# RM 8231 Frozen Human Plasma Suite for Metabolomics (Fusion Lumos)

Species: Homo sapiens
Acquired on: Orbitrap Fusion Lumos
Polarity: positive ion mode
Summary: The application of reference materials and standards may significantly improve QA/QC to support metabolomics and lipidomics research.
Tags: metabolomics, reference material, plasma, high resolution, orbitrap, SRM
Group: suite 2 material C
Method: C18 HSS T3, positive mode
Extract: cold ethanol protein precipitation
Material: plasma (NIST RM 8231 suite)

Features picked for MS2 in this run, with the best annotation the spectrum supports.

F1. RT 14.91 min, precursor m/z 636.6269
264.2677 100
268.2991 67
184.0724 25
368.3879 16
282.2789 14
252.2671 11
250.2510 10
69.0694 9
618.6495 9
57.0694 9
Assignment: Fragments are those of a ceramide. Mass fits Cer 18:1;O2/23:0, C41H81NO3, as [M+H]+.
Peak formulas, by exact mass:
57.0694 = C4H9+
69.0694 = C5H9+
250.2510 = C17H32N+
252.2671 = C17H34N+
264.2677 = C18H34N+

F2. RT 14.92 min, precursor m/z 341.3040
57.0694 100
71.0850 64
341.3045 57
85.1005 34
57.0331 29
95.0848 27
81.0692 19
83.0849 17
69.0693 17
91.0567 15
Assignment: Composition C21H41O3+; not identified further. Class: Glycerolipids. Possibly formed in the source. Confidence 1.00.
Peak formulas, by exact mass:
57.0331 = C3H5O+
57.0694 = C4H9+
69.0693 = C5H9+
71.0850 = C5H11+
81.0692 = C6H9+
83.0849 = C6H11+
85.1005 = C6H13+
95.0848 = C7H11+
341.3045 = C21H41O3+ (precursor)

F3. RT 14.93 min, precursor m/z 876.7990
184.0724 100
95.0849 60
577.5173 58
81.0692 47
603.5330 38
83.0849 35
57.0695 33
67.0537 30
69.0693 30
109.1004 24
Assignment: The ion is best explained as C55H106NO6+.
Peak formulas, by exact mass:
57.0695 = C4H9+
67.0537 = C5H7+
69.0693 = C5H9+
81.0692 = C6H9+
83.0849 = C6H11+
95.0849 = C7H11+
109.1004 = C8H13+
184.0724 = C9H12O4+•

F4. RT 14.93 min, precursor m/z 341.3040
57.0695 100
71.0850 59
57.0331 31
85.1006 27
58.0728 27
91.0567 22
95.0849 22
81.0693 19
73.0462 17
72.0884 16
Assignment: Composition C21H41O3+; not identified further. Class: Glycerolipids. Possibly formed in the source. Confidence 1.00.
Peak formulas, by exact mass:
57.0331 = C3H5O+
57.0695 = C4H9+
71.0850 = C5H11+
81.0693 = C6H9+
85.1006 = C6H13+
95.0849 = C7H11+

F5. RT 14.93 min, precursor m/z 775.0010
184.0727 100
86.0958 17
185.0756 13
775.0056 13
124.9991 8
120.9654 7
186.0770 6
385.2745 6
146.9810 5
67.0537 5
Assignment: Not annotated.

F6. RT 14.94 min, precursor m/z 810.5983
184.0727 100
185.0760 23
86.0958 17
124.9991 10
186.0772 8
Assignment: Lipid: PC 38:4 (C46H84NO8P, [M+H]+).
Peak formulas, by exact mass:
86.0958 = C5H12N+
124.9991 = C2H6O4P+
184.0727 = C5H15NO4P+

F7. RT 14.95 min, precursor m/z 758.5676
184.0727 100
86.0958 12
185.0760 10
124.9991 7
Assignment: [M+H]+ of PC 34:2, C42H80NO8P (rule-based lipid annotation).
Peak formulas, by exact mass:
86.0958 = C5H12N+
124.9991 = C2H6O4P+
184.0727 = C5H15NO4P+

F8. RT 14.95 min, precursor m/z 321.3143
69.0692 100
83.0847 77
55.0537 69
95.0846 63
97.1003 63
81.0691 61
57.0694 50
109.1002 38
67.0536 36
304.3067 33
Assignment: Composition C22H41O+; not identified further. Possibly formed in the source. Confidence 1.00.
Peak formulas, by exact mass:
55.0537 = C4H7+
57.0694 = C4H9+
67.0536 = C5H7+
69.0692 = C5H9+
81.0691 = C6H9+
83.0847 = C6H11+
95.0846 = C7H11+
97.1003 = C7H13+
109.1002 = C8H13+

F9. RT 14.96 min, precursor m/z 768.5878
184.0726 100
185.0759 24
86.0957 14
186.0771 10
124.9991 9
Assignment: [M+H]+ of PC O-36:4, C44H82NO7P (rule-based lipid annotation). Only the total of carbons and double bonds is known.
Peak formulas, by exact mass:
86.0957 = C5H12N+
124.9991 = C2H6O4P+
184.0726 = C5H15NO4P+

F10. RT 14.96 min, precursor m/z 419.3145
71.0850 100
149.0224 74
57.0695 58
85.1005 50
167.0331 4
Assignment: Precursor ion composition C26H43O4+; no structure assigned.
Peak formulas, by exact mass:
57.0695 = C4H9+
71.0850 = C5H11+
85.1005 = C6H13+
149.0224 = C8H5O3+
167.0331 = C8H7O4+

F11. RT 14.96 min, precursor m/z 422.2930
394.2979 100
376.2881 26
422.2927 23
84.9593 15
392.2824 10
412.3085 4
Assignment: No confident match or formula.

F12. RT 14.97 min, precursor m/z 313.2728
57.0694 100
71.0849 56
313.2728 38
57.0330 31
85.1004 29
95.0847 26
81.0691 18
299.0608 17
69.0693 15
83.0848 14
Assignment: Composition C19H37O3+; not identified further. Class: Glycerolipids. Confidence 1.00.
Peak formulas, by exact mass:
57.0330 = C3H5O+
57.0694 = C4H9+
69.0693 = C5H9+
71.0849 = C5H11+
81.0691 = C6H9+
83.0848 = C6H11+
85.1004 = C6H13+
95.0847 = C7H11+
313.2728 = C19H37O3+ (precursor)

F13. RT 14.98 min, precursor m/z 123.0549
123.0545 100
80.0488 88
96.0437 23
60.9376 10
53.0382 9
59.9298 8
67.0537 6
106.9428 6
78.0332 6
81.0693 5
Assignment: Level 3: C6H6N2O | [M+H]+ | Nicotinamide or isomer | NC(=O)c1cccnc1.
Peak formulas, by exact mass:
53.0382 = C4H5+ (loss of C2H2N2O)
78.0332 = C5H4N+ (loss of CH3NO)
80.0488 = C5H6N+ (loss of HNCO)
96.0437 = C5H6NO+ (loss of HCN)
123.0545 = C6H7N2O+ (precursor)

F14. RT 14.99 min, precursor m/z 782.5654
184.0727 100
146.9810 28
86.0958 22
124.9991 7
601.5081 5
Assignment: Composition C42H82NNaO8P+; not identified further. Class: Glycerophospholipids. Confidence 0.95.
Peak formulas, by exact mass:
86.0958 = C5H12N+
146.9810 = C2H5NaO4P+

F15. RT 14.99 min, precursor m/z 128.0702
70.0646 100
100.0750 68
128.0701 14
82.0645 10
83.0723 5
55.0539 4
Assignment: Composition C6H10NO2+; not identified further. Confidence 0.99.
Structure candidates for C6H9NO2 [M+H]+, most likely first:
5,6,7,7a-tetrahydro-3H-pyrrolo[1,2-c][1,3]oxazol-1-one, O=C1OCN2CCCC12 (21%)
none of these (79%)
Peak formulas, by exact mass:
55.0539 = C4H7+ (loss of C2H3NO2)
70.0646 = C4H8N+ (loss of C2H2O2)
82.0645 = C5H8N+ (loss of CH2O2)
100.0750 = C5H10NO+ (loss of CO)
128.0701 = C6H10NO2+ (precursor)

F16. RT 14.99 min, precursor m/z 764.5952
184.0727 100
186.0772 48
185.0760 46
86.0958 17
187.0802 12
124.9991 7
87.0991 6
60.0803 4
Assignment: No annotation.

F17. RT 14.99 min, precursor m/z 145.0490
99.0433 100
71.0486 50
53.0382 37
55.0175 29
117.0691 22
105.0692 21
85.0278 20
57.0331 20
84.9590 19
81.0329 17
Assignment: Composition C6H9O4+; not identified further. Possibly formed in the source. Confidence 1.00.
Peak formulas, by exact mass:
53.0382 = C4H5+ (loss of C2H4O4)
55.0175 = C3H3O+ (loss of C3H6O3)
57.0331 = C3H5O+ (loss of C3H4O3)
71.0486 = C4H7O+ (loss of C2H2O3)
81.0329 = C5H5O+ (loss of CH2O2 + H2O)
85.0278 = C4H5O2+ (loss of C2H4O2)
99.0433 = C5H7O2+ (loss of CH2O2)

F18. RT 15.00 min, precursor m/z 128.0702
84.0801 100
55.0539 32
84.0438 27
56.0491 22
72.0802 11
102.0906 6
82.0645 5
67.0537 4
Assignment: Composition C6H10NO2+; not identified further. Confidence 0.99.
Peak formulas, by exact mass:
55.0539 = C4H7+ (loss of C2H3NO2)
56.0491 = C3H6N+ (loss of C3H4O2)
67.0537 = C5H7+ (loss of CH3NO2)
72.0802 = C4H10N+ (loss of C2O2)
82.0645 = C5H8N+ (loss of CH2O2)
84.0438 = C4H6NO+ (loss of C2H4O)
84.0801 = C5H10N+ (loss of CO2)

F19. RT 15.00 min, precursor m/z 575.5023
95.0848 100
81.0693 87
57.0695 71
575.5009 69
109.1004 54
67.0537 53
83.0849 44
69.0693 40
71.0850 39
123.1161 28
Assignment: Likely formula C37H68O5 ([M+H-H2O]+, ion C37H67O4+). Class: Glycerolipids. Confidence 0.94.
Peak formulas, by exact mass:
57.0695 = C4H9+
67.0537 = C5H7+
69.0693 = C5H9+
71.0850 = C5H11+
81.0693 = C6H9+
83.0849 = C6H11+
95.0848 = C7H11+
109.1004 = C8H13+
123.1161 = C9H15+
575.5009 = C37H67O4+ (precursor)

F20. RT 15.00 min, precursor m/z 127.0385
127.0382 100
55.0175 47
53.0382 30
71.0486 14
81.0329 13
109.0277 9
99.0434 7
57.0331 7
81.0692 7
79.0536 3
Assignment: Level 3: related to the [M+H]+ ion of 4-Hydroxy-2,5-Dimethylfuran-3(2h)-One, CC1=C(O)C(=O)C(C)O1, with -H2 (-2.0157 Da). 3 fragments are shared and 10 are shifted. That gives C6H6O3 ([M+H]+). The scaffold is a hypothesis.
Peak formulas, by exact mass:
53.0382 = C4H5+ (loss of C2H2O3)
55.0175 = C3H3O+ (loss of C3H4O2)
57.0331 = C3H5O+ (loss of C3H2O2)
71.0486 = C4H7O+ (loss of C2O2)
81.0329 = C5H5O+ (loss of CH2O2)
99.0434 = C5H7O2+ (loss of CO)
109.0277 = C6H5O2+ (loss of H2O)
127.0382 = C6H7O3+ (precursor)

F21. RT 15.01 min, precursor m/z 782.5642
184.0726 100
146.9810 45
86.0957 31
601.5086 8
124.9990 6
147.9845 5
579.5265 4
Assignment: Composition C42H82NNaO8P+; not identified further. Class: Glycerophospholipids. Confidence 0.95.
Peak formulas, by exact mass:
86.0957 = C5H12N+
146.9810 = C2H5NaO4P+
579.5265 = C35H72NaO4+

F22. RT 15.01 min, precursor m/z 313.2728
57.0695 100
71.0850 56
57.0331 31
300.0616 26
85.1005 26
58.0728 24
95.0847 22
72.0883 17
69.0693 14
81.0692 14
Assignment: Lipid MG 16:0 (C19H38O4, [M+H-H2O]+); chains and positions are not fixed. Confidence 0.90.
Peak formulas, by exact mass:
57.0331 = C3H5O+
57.0695 = C4H9+
69.0693 = C5H9+
71.0850 = C5H11+
81.0692 = C6H9+
85.1005 = C6H13+
95.0847 = C7H11+

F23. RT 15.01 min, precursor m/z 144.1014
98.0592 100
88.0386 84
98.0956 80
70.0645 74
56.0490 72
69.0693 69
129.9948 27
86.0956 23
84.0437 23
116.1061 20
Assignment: Composition C7H14NO2+; not identified further. Confidence 0.99.
Peak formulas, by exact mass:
56.0490 = C3H6N+ (loss of C4H8O2)
69.0693 = C5H9+ (loss of C2H5NO2)
70.0645 = C4H8N+ (loss of C3H6O2)
84.0437 = C4H6NO+ (loss of C3H8O)
86.0956 = C5H12N+ (loss of C2H2O2)
88.0386 = C3H6NO2+ (loss of C4H8)
98.0592 = C5H8NO+ (loss of C2H6O)
98.0956 = C6H12N+ (loss of CH2O2)
116.1061 = C6H14NO+ (loss of CO)

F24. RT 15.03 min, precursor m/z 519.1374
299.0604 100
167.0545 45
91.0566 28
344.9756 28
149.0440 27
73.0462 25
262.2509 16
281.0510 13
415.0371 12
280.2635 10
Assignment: Unassigned.

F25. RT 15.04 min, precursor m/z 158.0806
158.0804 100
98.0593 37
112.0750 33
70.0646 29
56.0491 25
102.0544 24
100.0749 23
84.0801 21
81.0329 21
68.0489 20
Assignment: Composition C7H12NO3+; not identified further. Confidence 0.97.
Peak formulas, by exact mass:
56.0491 = C3H6N+
68.0489 = C4H6N+ (loss of C3H6O3)
70.0646 = C4H8N+ (loss of C3H4O3)
81.0329 = C5H5O+ (loss of C2H7NO2)
84.0801 = C5H10N+ (loss of C2H2O3)
98.0593 = C5H8NO+ (loss of C2H4O2)
100.0749 = C5H10NO+ (loss of C2H2O2)
102.0544 = C4H8NO2+ (loss of C3H4O)
112.0750 = C6H10NO+ (loss of CH2O2)
158.0804 = C7H12NO3+ (precursor)

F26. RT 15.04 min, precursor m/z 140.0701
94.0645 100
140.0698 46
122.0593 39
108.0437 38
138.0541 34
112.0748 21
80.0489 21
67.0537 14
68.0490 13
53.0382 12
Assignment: Composition C7H10NO2+; not identified further. Confidence 1.00.
Peak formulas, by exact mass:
53.0382 = C4H5+ (loss of C3H5NO2)
67.0537 = C5H7+ (loss of C2H3NO2)
68.0490 = C4H6N+ (loss of C3H4O2)
80.0489 = C5H6N+ (loss of C2H4O2)
94.0645 = C6H8N+ (loss of CH2O2)
108.0437 = C6H6NO+ (loss of CH4O)
112.0748 = C6H10NO+ (loss of CO)
122.0593 = C7H8NO+ (loss of H2O)
140.0698 = C7H10NO2+ (precursor)

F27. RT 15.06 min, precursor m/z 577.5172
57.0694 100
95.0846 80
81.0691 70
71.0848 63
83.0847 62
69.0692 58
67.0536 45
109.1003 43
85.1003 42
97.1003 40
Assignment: Composition C37H69O4+; not identified further. Confidence 1.00.
Peak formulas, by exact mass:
57.0694 = C4H9+
67.0536 = C5H7+
69.0692 = C5H9+
71.0848 = C5H11+
81.0691 = C6H9+
83.0847 = C6H11+
85.1003 = C6H13+
95.0846 = C7H11+
97.1003 = C7H13+
109.1003 = C8H13+

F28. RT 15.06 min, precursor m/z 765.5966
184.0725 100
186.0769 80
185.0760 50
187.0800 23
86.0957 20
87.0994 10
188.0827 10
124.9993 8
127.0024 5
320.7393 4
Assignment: No annotation.

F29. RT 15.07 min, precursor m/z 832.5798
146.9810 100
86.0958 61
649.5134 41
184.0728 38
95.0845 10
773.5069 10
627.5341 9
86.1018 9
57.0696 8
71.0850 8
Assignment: Likely formula C46H84NO8P ([M+Na]+, ion C46H84NNaO8P+). Class: Glycerophospholipids. Confidence 0.92.
Peak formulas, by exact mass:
57.0696 = C4H9+
71.0850 = C5H11+
86.0958 = C5H12N+
95.0845 = C7H11+
146.9810 = C2H5NaO4P+

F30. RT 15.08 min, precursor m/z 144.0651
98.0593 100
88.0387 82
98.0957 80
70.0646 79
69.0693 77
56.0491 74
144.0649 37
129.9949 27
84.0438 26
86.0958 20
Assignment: Composition C6H10NO3+; not identified further. Confidence 0.98.
Peak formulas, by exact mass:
56.0491 = C3H6N+ (loss of C3H4O3)
69.0693 = C5H9+ (loss of CHNO3)
70.0646 = C4H8N+ (loss of C2H2O3)
84.0438 = C4H6NO+ (loss of C2H4O2)
88.0387 = C3H6NO2+ (loss of C3H4O)
98.0593 = C5H8NO+ (loss of CH2O2)
144.0649 = C6H10NO3+ (precursor)
